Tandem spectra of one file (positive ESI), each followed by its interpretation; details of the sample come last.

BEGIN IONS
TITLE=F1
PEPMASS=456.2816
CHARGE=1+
229.1552 50 C11H21N2O3+
228.1347 71 C10H18N3O3+
200.1398 100 C9H18N3O2+
158.0815 61 C7H12NO3+
134.0274 12
116.0711 58 C5H10NO2+
97.0290 17 C5H5O2+
86.0971 64 C5H12N+
84.0815 18 C5H10N+
70.0660 50 C4H8N+
END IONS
C21H38N5O6+; most likely C21H37N5O6 as [M+H]+. No structure assigned. (p = 0.93). Retention time: 556 s.

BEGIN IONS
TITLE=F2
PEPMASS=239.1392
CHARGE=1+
239.1394 22 C12H19N2O3+ (precursor)
211.1444 82 C11H19N2O2+ (CO lost)
193.1339 7 C11H17N2O+ (CH2O2 lost)
175.1232 100 C11H15N2+ (CH2O2 + H2O lost)
166.1229 7 C10H16NO+ (C2H3NO2 lost)
148.1123 47 C10H14N+ (C2H5NO3 lost)
134.0967 11 C9H12N+
130.0866 16 C6H12NO2+
84.0815 27 C5H10N+
82.0658 14 C5H8N+
END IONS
Tentative composition C12H19N2O3+. Likely class: Carboxylic acids and derivatives. (p = 0.82). Retention time: 557 s.
Ranked candidates for C12H18N2O3 [M+H]+: 2-amino-6-(2-formyl-5-methylpyrrol-1-yl)hexanoic acid, Cc1ccc(C=O)n1CCCCC(N)C(=O)O (in silico), p=19%; none of these, p=81%

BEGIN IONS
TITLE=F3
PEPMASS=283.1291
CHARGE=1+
283.1296 47 C13H19N2O5+ (precursor)
269.0773 8
237.1234 8 C12H17N2O3+ (CH2O2 lost)
219.1139 5 C12H15N2O2+ (CH2O2 + H2O lost)
211.1447 6 C11H19N2O2+ (C2O3 lost)
177.1129 5
175.1234 7 C11H15N2+
133.0863 39 C6H13O3+
89.0603 100 C4H9O2+
84.0815 9 C5H10N+
END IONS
C13H19N2O5+; most likely C13H18N2O5 as [M+H]+. No structure assigned. (p = 0.75). Retention time: 558 s.

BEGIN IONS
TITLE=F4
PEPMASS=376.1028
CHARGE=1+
376.1034 32 C18H18NO8+ (precursor)
358.0924 100 C18H16NO7+ (H2O lost)
340.0820 62 C18H14NO6+ (2 H2O lost)
330.0977 43 C17H16NO6+ (CH2O2 lost)
314.1028 46 C17H16NO5+ (CH2O3 lost)
312.0870 56 C17H14NO5+ (CH2O2 + H2O lost)
296.0921 75 C17H14NO4+ (CH4O4 lost)
284.0922 30 C16H14NO4+ (C2H4O4 lost)
268.0972 19 C16H14NO3+
219.0654 67 C12H11O4+
END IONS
The ion is C18H18NO8+. (p = 0.99). Retention time: 558 s.

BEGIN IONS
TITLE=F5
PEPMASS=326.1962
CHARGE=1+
208.0293 53
195.0657 39 C10H11O4+
165.0550 17 C9H9O3+
133.0863 50
132.1023 12 C6H14NO2+
114.0919 16 C6H12NO+
89.0604 100
86.0971 19 C5H12N+
84.0815 18 C5H10N+
70.0660 13 C4H8N+
END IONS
The ion is C17H28NO5+. This ion alone may not settle the call. (p = 0.95). Retention time: 559 s.

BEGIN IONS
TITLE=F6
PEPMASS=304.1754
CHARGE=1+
258.1692 3
118.0503 100 C4H8NO3+
112.0874 7
110.0718 3
100.0399 2
86.0971 2
84.0815 5 C5H10N+
72.0816 2
72.0452 20 C3H6NO+
70.0659 15 C4H8N+
END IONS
Tentative composition C14H26NO6+. (p = 0.62). Retention time: 559 s.
Ranked candidates for C14H25NO6 [M+H]+: CC(C)(C)OC(=O)CN(CC(=O)O)CC(=O)OC(C)(C)C, p=23%; none of these, p=77%

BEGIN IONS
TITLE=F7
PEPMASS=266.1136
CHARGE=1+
266.1144 12 C12H16N3O4+ (precursor)
248.1041 11 C12H14N3O3+ (H2O lost)
220.1084 100 C11H14N3O2+ (CH2O2 lost)
169.0611 16 C7H9N2O3+ (C5H7NO lost)
151.0505 37 C7H7N2O2+
141.0661 7 C6H9N2O2+
86.0971 4
84.0815 5 C5H10N+
72.0816 23 C4H10N+
70.0660 23 C4H8N+
END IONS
C12H16N3O4+; most likely C12H15N3O4 as [M+H]+. No structure assigned. Likely class: Carboxylic acids and derivatives. (p = 0.98). Retention time: 560 s.

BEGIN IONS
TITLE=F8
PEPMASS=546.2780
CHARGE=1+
344.1461 25 C14H22N3O7+
302.0988 10 C11H16N3O7+
229.1187 48 C10H17N2O4+
201.1238 100 C9H17N2O3+
185.0926 9 C8H13N2O3+
173.0561 10 C6H9N2O4+
143.1183 9 C7H15N2O+
102.0555 19 C4H8NO2+
86.0971 59 C5H12N+
70.0660 16 C4H8N+
END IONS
C23H40N5O10+; most likely C23H39N5O10 as [M+H]+. No structure assigned. (p = 0.95). Retention time: 560 s.

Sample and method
Organism or sample type: Mus musculus
MS platform: Q-Exactive
Study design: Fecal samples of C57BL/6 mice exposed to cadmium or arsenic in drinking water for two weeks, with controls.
Medium: drinking water
Method: nanoLC Q-Exactive positive DDA
Time: 2 weeks exposure
Strain: C57BL/6
Material: feces
Project: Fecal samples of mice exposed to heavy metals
